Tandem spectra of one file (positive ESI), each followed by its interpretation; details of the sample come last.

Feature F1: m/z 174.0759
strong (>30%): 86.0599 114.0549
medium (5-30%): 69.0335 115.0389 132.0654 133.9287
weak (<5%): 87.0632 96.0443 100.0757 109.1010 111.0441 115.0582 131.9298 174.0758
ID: C7H12NO4+; most likely C7H11NO4 as [M+H]+. No structure assigned. RT 134 s.
Fragment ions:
- 69.0335 C4H5O+
- 86.0599 C4H8NO+
- 114.0549 C5H8NO2+
- 115.0389 C5H7O3+
- 132.0654 C5H10NO3+
- 174.0758 C7H12NO4+ (precursor)

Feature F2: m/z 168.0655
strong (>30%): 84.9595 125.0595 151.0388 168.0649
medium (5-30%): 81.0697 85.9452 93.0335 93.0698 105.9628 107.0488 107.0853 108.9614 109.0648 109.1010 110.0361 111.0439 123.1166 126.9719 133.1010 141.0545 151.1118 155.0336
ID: Ion formula C8H10NO3+; adduct and structure open. RT 202 s.
Fragment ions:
- 81.0697 C6H9+
- 93.0335 C6H5O+
- 93.0698 C7H9+
- 107.0488 C7H7O+
- 109.0648 C7H9O+
- 110.0361 C6H6O2+•
- 111.0439 C6H7O2+
- 125.0595 C7H9O2+
- 141.0545 C7H9O3+
- 151.0388 C8H7O3+
- 168.0649 C8H10NO3+ (precursor)

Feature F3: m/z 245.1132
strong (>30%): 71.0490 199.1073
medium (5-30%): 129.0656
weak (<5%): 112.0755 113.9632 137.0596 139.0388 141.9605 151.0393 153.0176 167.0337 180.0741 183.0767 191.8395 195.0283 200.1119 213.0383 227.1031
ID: Ion formula probably C10H17N2O5+. RT 190 s.
Fragment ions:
- 71.0490 C4H7O+
- 129.0656 C5H9N2O2+
- 199.1073 C9H15N2O3+

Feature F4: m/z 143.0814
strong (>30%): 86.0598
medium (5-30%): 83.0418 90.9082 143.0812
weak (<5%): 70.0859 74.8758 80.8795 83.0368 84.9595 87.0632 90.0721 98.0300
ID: Ion formula C6H11N2O2+; adduct and structure open. RT 171 s.
Chance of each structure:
- 11% N-methyl-2-oxopyrrolidine-1-carboxamide, CNC(=O)N1CCCC1=O as [M+H]+
- 7% 1-(2-aminoacetyl)pyrrolidin-2-one, NCC(=O)N1CCCC1=O as [M+H]+
- 3% glycyl-4-aminobutyric Acid, NCC(=O)NCCCC(=O)O as [M+H-H2O]+
- 79% something else
Fragment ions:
- 86.0598 C4H8NO+
- 143.0812 C6H11N2O2+ (precursor)

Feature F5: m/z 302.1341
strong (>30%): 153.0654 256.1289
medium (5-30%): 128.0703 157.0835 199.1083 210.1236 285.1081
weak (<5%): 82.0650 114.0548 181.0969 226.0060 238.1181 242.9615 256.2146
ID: C12H20N3O6+; most likely C12H19N3O6 as [M+H]+. No structure assigned. Likely class: Carboxylic acids and derivatives. RT 134 s.
Fragment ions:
- 82.0650 C5H8N+
- 114.0548 C5H8NO2+
- 128.0703 C6H10NO2+
- 153.0654 C7H9N2O2+
- 199.1083 C9H15N2O3+
- 210.1236 C10H16N3O2+
- 238.1181 C11H16N3O3+
- 256.1289 C11H18N3O4+
- 285.1081 C12H17N2O6+

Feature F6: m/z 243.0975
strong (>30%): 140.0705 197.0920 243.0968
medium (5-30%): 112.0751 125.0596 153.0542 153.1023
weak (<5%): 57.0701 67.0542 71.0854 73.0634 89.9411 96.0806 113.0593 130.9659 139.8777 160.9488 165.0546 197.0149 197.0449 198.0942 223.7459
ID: C10H15N2O5+; most likely C10H14N2O5 as [M+H]+. No structure assigned. RT 215 s.
Fragment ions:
- 71.0854 C5H11+
- 112.0751 C6H10NO+
- 125.0596 C7H9O2+
- 140.0705 C7H10NO2+
- 153.0542 C8H9O3+
- 153.1023 C8H13N2O+
- 197.0920 C9H13N2O3+
- 243.0968 C10H15N2O5+ (precursor)

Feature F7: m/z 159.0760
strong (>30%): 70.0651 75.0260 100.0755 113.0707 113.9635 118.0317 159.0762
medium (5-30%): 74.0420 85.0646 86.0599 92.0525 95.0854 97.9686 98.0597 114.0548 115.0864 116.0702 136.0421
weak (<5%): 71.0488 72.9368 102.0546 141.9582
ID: C6H11N2O3+; most likely C6H10N2O3 as [M+H]+. No structure assigned. RT 129 s.
Fragment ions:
- 70.0651 C4H8N+
- 71.0488 C4H7O+
- 85.0646 C5H9O+
- 86.0599 C4H8NO+
- 98.0597 C5H8NO+
- 100.0755 C5H10NO+
- 102.0546 C4H8NO2+
- 113.0707 C5H9N2O+
- 114.0548 C5H8NO2+
- 115.0864 C5H11N2O+
- 116.0702 C5H10NO2+
- 159.0762 C6H11N2O3+ (precursor)

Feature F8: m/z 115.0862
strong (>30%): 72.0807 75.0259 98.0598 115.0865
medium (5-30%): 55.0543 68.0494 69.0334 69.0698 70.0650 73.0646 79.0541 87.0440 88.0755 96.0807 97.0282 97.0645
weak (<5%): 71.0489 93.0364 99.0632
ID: C5H11N2O+; most likely C5H10N2O as [M+H]+. No structure assigned. RT 132 s.
Chance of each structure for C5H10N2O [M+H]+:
- 7% 1,3-diazepan-2-one, O=C1NCCCCN1
- 6% pyrrolidine-1-carboxamide, NC(=O)N1CCCC1
- 87% something else
Fragment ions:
- 55.0543 C4H7+
- 68.0494 C4H6N+
- 69.0334 C4H5O+
- 70.0650 C4H8N+
- 72.0807 C4H10N+
- 73.0646 C4H9O+
- 88.0755 C4H10NO+
- 98.0598 C5H8NO+
- 115.0865 C5H11N2O+ (precursor)

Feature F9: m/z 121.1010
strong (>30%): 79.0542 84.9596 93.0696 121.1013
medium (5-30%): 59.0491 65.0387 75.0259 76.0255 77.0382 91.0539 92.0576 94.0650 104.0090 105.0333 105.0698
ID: Ion formula C9H13+; adduct and structure open. This ion alone may not settle the call. RT 127 s.
Fragment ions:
- 65.0387 C5H5+
- 77.0382 C6H5+
- 79.0542 C6H7+
- 91.0539 C7H7+
- 93.0696 C7H9+
- 105.0698 C8H9+
- 121.1013 C9H13+ (precursor)

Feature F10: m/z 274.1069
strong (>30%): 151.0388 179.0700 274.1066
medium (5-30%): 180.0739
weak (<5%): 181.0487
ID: Ion formula probably C15H16NO4+. This ion alone may not settle the call. RT 147 s.
Fragment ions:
- 151.0388 C8H7O3+
- 179.0700 C10H11O3+
- 274.1066 C15H16NO4+ (precursor)

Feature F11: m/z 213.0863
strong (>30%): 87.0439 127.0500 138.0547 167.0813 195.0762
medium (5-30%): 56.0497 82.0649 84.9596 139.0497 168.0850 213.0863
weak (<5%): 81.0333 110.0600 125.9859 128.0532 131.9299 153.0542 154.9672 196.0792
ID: C9H13N2O4+; most likely C9H12N2O4 as [M+H]+. No structure assigned. RT 185 s.
Fragment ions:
- 56.0497 C3H6N+
- 82.0649 C5H8N+
- 87.0439 C4H7O2+
- 127.0500 C5H7N2O2+
- 138.0547 C7H8NO2+
- 139.0497 C6H7N2O2+
- 167.0813 C8H11N2O2+
- 195.0762 C9H11N2O3+
- 213.0863 C9H13N2O4+ (precursor)

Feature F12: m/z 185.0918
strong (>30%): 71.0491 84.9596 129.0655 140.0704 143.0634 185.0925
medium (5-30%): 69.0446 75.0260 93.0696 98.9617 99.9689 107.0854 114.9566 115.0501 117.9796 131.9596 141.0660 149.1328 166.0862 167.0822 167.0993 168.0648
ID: Ion formula C8H13N2O3+; adduct and structure open. RT 127 s.
Fragment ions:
- 69.0446 C3H5N2+
- 71.0491 C4H7O+
- 93.0696 C7H9+
- 115.0501 C4H7N2O2+
- 129.0655 C5H9N2O2+
- 140.0704 C7H10NO2+
- 141.0660 C6H9N2O2+
- 167.0822 C8H11N2O2+
- 168.0648 C8H10NO3+
- 185.0925 C8H13N2O3+ (precursor)

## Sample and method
The study covers: Aspergillaceae sp., Meruliaceae sp.
MS platform: Q Exactive Plus
Material: unwetted wood shavings
Extract: 50/50 methanol/water
Dataset: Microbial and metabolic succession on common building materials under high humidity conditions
